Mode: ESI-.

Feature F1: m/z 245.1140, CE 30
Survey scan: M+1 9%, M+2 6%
strong (>30%): 130.087 [C6H12NO2- (loss of C4H5NO3)] 183.114 [C9H15N2O2- (loss of CH2O3)] 227.103 [C10H15N2O4- (loss of H2O)]
medium (5-30%): 65.053 75.910 97.956 113.036 [C4H5N2O2- (loss of C6H12O3)] 140.071 [C7H10NO2- (loss of C3H7NO3)] 166.088 210.076 [C10H12NO4- (loss of H2O + NH3)]
ID: C10H17N2O5-; most likely C10H18N2O5 as [M-H]-. No structure assigned. Likely class: Carboxylic acids and derivatives. (p = 0.99). RT 158 s.
Possible structures for C10H18N2O5 [M-H]- (probability): aspartylleucine, CC(C)CC(NC(=O)C(N)CC(=O)O)C(=O)O, p=16% | Asp-Ile, CCC(C)C(NC(=O)C(N)CC(=O)O)C(=O)O, p=14% | other, p=70%

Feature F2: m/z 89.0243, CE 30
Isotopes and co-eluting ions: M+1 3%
strong (>30%): 89.024 [C3H5O3- (precursor)]
medium (5-30%): 43.019 [C2H3O- (loss of CH2O2)] 60.993 [CHO3- (loss of C2H4)]
weak (<5%): 41.003 [C2HO- (loss of CH4O2)] 59.014 [C2H3O2- (loss of CH2O)] 71.014 [C3H3O2- (loss of H2O)] 87.009
ID: Ion formula C3H5O3-; adduct and structure open. Possibly formed in the source. (p = 1.00). RT 158 s.

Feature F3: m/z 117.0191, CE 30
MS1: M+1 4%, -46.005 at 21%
strong (>30%): 73.029 [C3H5O2- (loss of CO2)] 117.019 [C4H5O4- (precursor)]
medium (5-30%): 59.014 [C2H3O2- (loss of C2H2O2)] 99.009 [C4H3O3- (loss of H2O)]
weak (<5%): 50.033 58.980 71.014 71.050 74.025 93.082 106.917
ID: Ion formula C4H5O4-; adduct and structure open. (p = 1.00). RT 158 s.

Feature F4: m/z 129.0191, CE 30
strong (>30%): 85.029 [C4H5O2- (loss of CO2)] 129.019 [C5H5O4- (precursor)]
medium (5-30%): 44.998 [CHO2- (loss of C4H4O2)] 55.019 [C3H3O- (loss of C2H2O3)] 57.034 [C3H5O- (loss of C2O3)] 73.029 [C3H5O2- (loss of C2O2)] 88.041 101.024 [C4H5O3- (loss of CO)] 106.872
ID: Ion formula C5H5O4-; adduct and structure open. Possibly formed in the source. (p = 1.00). RT 159 s.

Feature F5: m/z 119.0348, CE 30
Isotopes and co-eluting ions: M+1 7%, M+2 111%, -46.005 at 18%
strong (>30%): 59.014 [C2H3O2- (loss of C2H4O2)] 119.035 [C4H7O4- (precursor)]
medium (5-30%): 53.023 75.009 [C2H3O3- (loss of C2H4O)] 81.082
ID: Ion formula C4H7O4-; adduct and structure open. (p = 1.00). RT 159 s.

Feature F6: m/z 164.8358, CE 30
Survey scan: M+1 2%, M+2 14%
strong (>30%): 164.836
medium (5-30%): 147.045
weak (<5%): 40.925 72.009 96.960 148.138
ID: Not annotated. RT 159 s.

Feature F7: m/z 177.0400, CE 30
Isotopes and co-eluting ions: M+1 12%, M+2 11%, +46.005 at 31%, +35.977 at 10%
strong (>30%): 44.998 [CHO2- (loss of C5H8O4)] 129.019 [C5H5O4- (loss of CH4O2)] 141.868 177.039 [C6H9O6- (precursor)]
medium (5-30%): 59.014 [C2H3O2- (loss of C4H6O4)] 61.082 71.013 [C3H3O2- (loss of C3H6O4)] 89.024 [C3H5O3- (loss of C3H4O3)] 99.009 [C4H3O3- (loss of C2H6O3)]
ID: Ion formula C6H9O6-; adduct and structure open. (p = 1.00). RT 161 s.

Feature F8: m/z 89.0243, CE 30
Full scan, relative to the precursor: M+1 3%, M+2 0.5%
strong (>30%): 89.024 [C3H5O3- (precursor)]
medium (5-30%): 43.019 [C2H3O- (loss of CH2O2)] 60.993 [CHO3- (loss of C2H4)]
weak (<5%): 41.003 [C2HO- (loss of CH4O2)] 59.014 [C2H3O2- (loss of CH2O)] 71.014 [C3H3O2- (loss of H2O)] 87.008
ID: Ion formula C3H5O3-; adduct and structure open. Possibly formed in the source. (p = 1.00). RT 162 s.

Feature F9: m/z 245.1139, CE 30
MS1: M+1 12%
strong (>30%): 130.087 [C6H12NO2- (loss of C4H5NO3)] 183.114 [C9H15N2O2- (loss of CH2O3)] 227.103 [C10H15N2O4- (loss of H2O)]
medium (5-30%): 51.927 113.036 [C4H5N2O2- (loss of C6H12O3)] 210.077 [C10H12NO4- (loss of H2O + NH3)]
ID: C10H17N2O5-; most likely C10H18N2O5 as [M-H]-. No structure assigned. Likely class: Carboxylic acids and derivatives. (p = 0.99). RT 163 s.
Possible structures for C10H18N2O5 [M-H]- (probability): aspartylleucine, CC(C)CC(NC(=O)C(N)CC(=O)O)C(=O)O, p=16% | Asp-Ile, CCC(C)C(NC(=O)C(N)CC(=O)O)C(=O)O, p=14% | other, p=70%

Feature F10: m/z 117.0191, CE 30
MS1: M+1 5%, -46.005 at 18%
strong (>30%): 73.029 [C3H5O2- (loss of CO2)] 117.019 [C4H5O4- (precursor)]
medium (5-30%): 59.014 [C2H3O2- (loss of C2H2O2)] 71.050 99.009 [C4H3O3- (loss of H2O)]
weak (<5%): 71.014 74.024
ID: Ion formula C4H5O4-; adduct and structure open. (p = 1.00). RT 163 s.

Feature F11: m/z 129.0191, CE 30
strong (>30%): 44.998 [CHO2- (loss of C4H4O2)] 85.029 [C4H5O2- (loss of CO2)] 129.019 [C5H5O4- (precursor)]
medium (5-30%): 51.898 51.965 57.035 [C3H5O- (loss of C2O3)] 59.014 [C2H3O2- (loss of C3H2O2)] 64.026 73.029 [C3H5O2- (loss of C2O2)] 88.040 93.103 101.024 [C4H5O3- (loss of CO)]
ID: Ion formula C5H5O4-; adduct and structure open. Possibly formed in the source. (p = 1.00). RT 163 s.

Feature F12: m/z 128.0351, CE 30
strong (>30%): 85.029 [C4H5O2- (loss of HNCO)] 128.035 [C5H6NO3- (precursor)]
medium (5-30%): 41.998 [CNO- (loss of C4H6O2)] 44.998 [CHO2- (loss of C4H5NO)] 101.024 [C4H5O3- (loss of HCN)]
weak (<5%): 73.030 [C3H5O2- (loss of C2HNO)] 84.046 [C4H6NO- (loss of CO2)] 85.005
ID: Ion formula C5H6NO3-; adduct and structure open. (p = 1.00). RT 163 s.

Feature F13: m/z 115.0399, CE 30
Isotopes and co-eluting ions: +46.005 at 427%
strong (>30%): 115.040 [C5H7O3- (precursor)]
medium (5-30%): 52.015 59.014 [C2H3O2- (loss of C3H4O)] 71.014 [C3H3O2- (loss of C2H4O)] 71.050 [C4H7O- (loss of CO2)] 72.046 74.025
ID: C5H7O3-; most likely C5H8O3 as [M-H]-. No structure assigned. (p = 0.94). RT 165 s.
Possible structures for C5H8O3 [M-H]- (probability): 5-oxopentanoate, O=CCCCC(=O)O, p=34% | other, p=66%

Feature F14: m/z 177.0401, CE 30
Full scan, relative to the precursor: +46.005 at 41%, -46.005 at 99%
strong (>30%): 44.998 [CHO2- (loss of C5H8O4)] 79.957 89.024 [C3H5O3- (loss of C3H4O3)] 99.009 [C4H3O3- (loss of C2H6O3)] 129.020 [C5H5O4- (loss of CH4O2)] 141.868
medium (5-30%): 45.002
ID: Ion formula C6H9O6-; adduct and structure open. (p = 1.00). RT 166 s.

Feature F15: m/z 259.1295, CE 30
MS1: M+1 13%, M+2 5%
strong (>30%): 130.087 [C6H12NO2- (loss of C5H7NO3)] 197.129 [C10H17N2O2- (loss of CH2O3)] 241.119 [C11H17N2O4- (loss of H2O)]
medium (5-30%): 79.957 102.949 128.035 [C5H6NO3- (loss of C6H13NO2)] 146.938 171.150 [C9H19N2O- (loss of C2O4)] 221.843 222.843 223.839 259.128 [C11H19N2O5- (precursor)]
ID: C11H19N2O5-; most likely C11H20N2O5 as [M-H]-. No structure assigned. Likely class: Carboxylic acids and derivatives. (p = 0.97). RT 166 s.
Possible structures for C11H20N2O5 [M-H]- (probability): Glu-Leu, CC(C)CC(NC(=O)C(N)CCC(=O)O)C(=O)O, p=22% | glutamylisoleucine, CCC(C)C(NC(=O)C(N)CCC(=O)O)C(=O)O, p=11% | other, p=67%

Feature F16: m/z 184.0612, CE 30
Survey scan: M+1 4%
strong (>30%): 112.040 [C5H6NO2- (loss of C3H4O2)] 124.040 [C6H6NO2- (loss of C2H4O2)] 140.071 [C7H10NO2- (loss of CO2)] 184.061 [C8H10NO4- (precursor)]
medium (5-30%): 59.014 [C2H3O2- (loss of C6H7NO2)] 70.945 71.014 [C3H3O2- (loss of C5H7NO2)] 140.900 156.895
ID: Ion formula C8H10NO4-; adduct and structure open. (p = 1.00). RT 166 s.

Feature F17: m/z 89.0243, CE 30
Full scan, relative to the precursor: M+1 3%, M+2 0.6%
strong (>30%): 89.024 [C3H5O3- (precursor)]
medium (5-30%): 43.019 [C2H3O- (loss of CH2O2)]
weak (<5%): 41.003 [C2HO- (loss of CH4O2)] 59.014 [C2H3O2- (loss of CH2O)] 60.993 [CHO3- (loss of C2H4)] 71.014 [C3H3O2- (loss of H2O)] 87.009
ID: Ion formula C3H5O3-; adduct and structure open. Possibly formed in the source. (p = 1.00). RT 167 s.

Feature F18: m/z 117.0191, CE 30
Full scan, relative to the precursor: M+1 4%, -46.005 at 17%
strong (>30%): 73.029 [C3H5O2- (loss of CO2)] 117.019 [C4H5O4- (precursor)]
medium (5-30%): 99.008 [C4H3O3- (loss of H2O)]
weak (<5%): 59.014 [C2H3O2- (loss of C2H2O2)] 71.014 71.050 74.025
ID: Ion formula C4H5O4-; adduct and structure open. (p = 1.00). RT 167 s.

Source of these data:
Source: Mus musculus
Mass spectrometer: Thermo Orbitrap Exploris 120
This injection: material: ileal contents; dose: 0 mg/kg; strain: C57BL/6J; time: 8 weeks; extract: 80% methanol-water; treatment: saline control (gavage)
Project: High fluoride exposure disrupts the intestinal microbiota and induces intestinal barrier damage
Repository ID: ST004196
